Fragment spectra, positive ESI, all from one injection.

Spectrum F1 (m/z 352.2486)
81.070	143	C6H9+
93.070	67	C7H9+
95.085	558	C7H11+
107.085	155	C8H11+
109.101	99	C8H13+
119.085	68	C9H11+
121.101	285	C9H13+
133.101	38	C10H13+
147.117	75	C11H15+
157.101	168	C12H13+ (C8H21NO4 lost)
159.117	82	C12H15+ (C8H19NO4 lost)
167.107	82	C10H15O2+ (C10H19NO2 lost)
173.133	70	C13H17+ (C7H17NO4 lost)
183.117	42
209.132	87
211.148	78
217.159	72
219.138	39	C14H19O2+ (C6H15NO2 lost)
229.195	283	C17H25+ (C3H9NO4 lost)
257.189	74	C18H25O+ (C2H9NO3 lost)
275.200	999	C18H27O2+ (C2H7NO2 lost)
289.182	57
Annotation: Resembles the [M+NH4]+ spectrum of 6-acetyloxy-7-ethenyl-1,4a,7-trimethyl-3,4,4b,5,6,8,10,10a-octahydro-2H-phenanthrene-1-carboxylic acid (C=CC1(C)CC2=CCC3C(C)(C(=O)O)CCCC3(C)C2CC1OC(C)=O, m/z 378.2639); the precursor differs by -C2H2. So [M+NH4]+ of C20H30O4. The link is tentative. tR 266 s.

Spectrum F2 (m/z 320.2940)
58.066	104	C3H8N+
81.070	9
91.054	424	C7H7+
92.057	10
107.085	14
121.101	10
133.101	9
147.116	12
212.237	10
228.232	249	C14H30NO+ (C7H8 lost)
320.294	999	precursor
Annotation: C21H38NO+; most likely C21H38NO as [M]+. No structure assigned. Likely class: Benzene and substituted derivatives. (p = 0.94). tR 267 s.
Candidates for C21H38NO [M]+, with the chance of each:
  benzyl-(12-hydroxydodecyl)-dimethylazanium, C[N+](C)(CCCCCCCCCCCCO)Cc1ccccc1 (0.48)
  benzyl-(2-hydroxydodecyl)-dimethylazanium, CCCCCCCCCCC(O)C[N+](C)(C)Cc1ccccc1 (0.12)
  benzyl-(11-hydroxydodecyl)-dimethylazanium, CC(O)CCCCCCCCCC[N+](C)(C)Cc1ccccc1 (0.10)
  something else (0.30)

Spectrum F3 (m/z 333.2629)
60.045	364
67.055	510	C5H7+
69.070	156	C5H9+
81.070	999	C6H9+
83.086	155	C6H11+
93.070	285	C7H9+
95.085	962	C7H11+
107.085	493	C8H11+
109.101	631	C8H13+
121.101	519	C9H13+
123.117	522	C9H15+
133.101	304	C10H13+
135.117	364	C10H15+ (C8H22O5 lost)
147.117	471	C11H15+ (C7H22O5 lost)
159.117	397	C12H15+ (C6H22O5 lost)
161.132	146	C12H17+ (C6H20O5 lost)
173.133	271	C13H17+ (C5H20O5 lost)
261.221	291	C18H29O+ (H8O4 lost)
269.190	500
279.232	765	C18H31O2+ (3 H2O lost)
287.200	353
315.195	330
Annotation: C18H37O5+; most likely C18H36O5 as [M+H]+. No structure assigned. Likely class: Fatty Acyls. (p = 0.95). tR 270 s.

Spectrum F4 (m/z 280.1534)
57.070	47	C4H9+
81.070	20
98.060	179	C5H8NO+ (C10H14O3 lost)
100.076	31
109.101	39
137.096	48	C9H13O+ (C6H9NO3 lost)
164.071	77	C9H10NO2+ (C6H12O2 lost)
165.091	999	C10H13O2+ (C5H9NO2 lost)
166.095	220
192.102	78	C11H14NO2+ (C4H8O2 lost)
206.081	107	C11H12NO3+ (C4H10O lost)
220.132	92	C13H18NO2+ (C2H4O2 lost)
224.091	47	C11H14NO4+ (C4H8 lost)
262.143	191	C15H20NO3+ (H2O lost)
280.154	861	precursor
Annotation: Ion formula probably C15H22NO4+. (p = 0.62). tR 271 s.

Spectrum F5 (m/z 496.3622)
81.070	137	C6H9+
93.070	100	C7H9+
95.085	118	C7H11+
105.070	103	C8H9+
107.086	143	C8H11+
109.101	132	C8H13+
121.101	58	C9H13+
133.101	114	C10H13+
135.117	57	C10H15+
145.101	63	C11H13+
147.117	103	C11H15+
149.096	54	C10H13O+
159.117	120	C12H15+
171.117	54	C13H15+
173.133	55	C13H17+
211.149	52
213.163	56	C16H21+
253.195	212	C19H25+
407.297	246
425.306	999	C28H41O3+ (H9NO3 lost)
426.308	64
443.319	291
Annotation: Level 3: related to the [M+NH4]+ ion of trihydroxycholestanoic acid, CC(CCCC(C)C1CCC2C3C(O)CC4CC(O)CCC4(C)C3CC(O)C12C)C(=O)O, with +CO (+27.9949 Da). Likely C28H46O6, observed as [M+NH4]+. The link is tentative. tR 271 s.

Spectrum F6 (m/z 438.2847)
75.027	683
81.070	232	C6H9+
92.053	217
93.070	303	C7H9+
95.085	324	C7H11+
107.085	327	C8H11+
109.101	239	C8H13+
133.101	209	C10H13+
145.101	283	C11H13+
147.117	202	C11H15+
157.101	251	C12H13+
159.117	197	C12H15+
171.117	218	C13H15+
183.117	252	C14H15+
185.132	120	C14H17+
249.164	171
339.234	454
349.217	452	C24H29O2+ (H11NO4 lost)
357.241	355	C23H33O3+ (CH7NO3 lost)
367.226	999	C24H31O3+ (H9NO3 lost)
385.236	791	C24H33O4+ (2 H2O + NH3 lost)
403.248	587	C24H35O5+ (H2O + NH3 lost)
Annotation: C24H40NO6+; most likely C24H36O6 as [M+NH4]+. No structure assigned. Likely class: Steroids and steroid derivatives. (p = 0.96). tR 271 s.

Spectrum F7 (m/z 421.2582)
81.070	241	C6H9+
93.070	313	C7H9+
95.085	301	C7H11+
107.085	220	C8H11+
109.101	208	C8H13+
119.085	176	C9H11+
121.101	204	C9H13+
133.101	263	C10H13+
135.116	176	C10H15+
145.101	247	C11H13+
147.117	240	C11H15+
157.101	181	C12H13+
159.117	236	C12H15+
183.117	266	C14H15+
211.148	218	C16H19+
339.233	334	C23H31O2+ (CH6O4 lost)
349.215	438	C24H29O2+ (H8O4 lost)
367.226	934	C24H31O3+ (3 H2O lost)
369.243	231
385.236	999	C24H33O4+ (2 H2O lost)
403.247	486	C24H35O5+ (H2O lost)
421.259	183	precursor
Annotation: Level 3: related to the [M+H]+ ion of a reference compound, CC(CCC(=O)O)C1CCC2C3C(=O)C(O)C4CC(O)CCC4(C)C3CCC12C, with +O -H2 (+13.9793 Da). So [M+H]+ of C24H36O6. Suggests CH2 oxidized to a carbonyl. The formula is firmer than the structure. tR 272 s.

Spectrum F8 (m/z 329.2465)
81.070	362	C6H9+
95.086	188	C7H11+
107.086	206	C8H11+
109.101	156	C8H13+
119.086	163	C9H11+
121.101	233	C9H13+
133.101	200	C10H13+ (C12H20O2 lost)
135.117	175	C10H15+ (C12H18O2 lost)
145.101	205	C11H13+ (C11H20O2 lost)
147.117	380	C11H15+ (C11H18O2 lost)
149.133	175	C11H17+ (C11H16O2 lost)
159.117	191	C12H15+ (C10H18O2 lost)
161.133	327	C12H17+ (C10H16O2 lost)
173.133	156	C13H17+ (C9H16O2 lost)
175.149	266	C13H19+ (C9H14O2 lost)
253.195	389	C19H25+ (C3H8O2 lost)
255.211	999	C19H27+ (C3H6O2 lost)
271.205	181	C19H27O+ (C3H6O lost)
283.168	185
293.225	175	C22H29+ (2 H2O lost)
311.236	537	C22H31O+ (H2O lost)
329.247	764	precursor
Annotation: The ion is C22H33O2+. Likely class: Steroids and steroid derivatives. (p = 1.00). tR 272 s.

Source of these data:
Organism: Rattus norvegicus
Instrument: maXis
Sample: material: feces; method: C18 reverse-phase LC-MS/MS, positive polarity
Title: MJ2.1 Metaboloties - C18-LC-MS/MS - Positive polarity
Tags: MJ2.1 metabolites
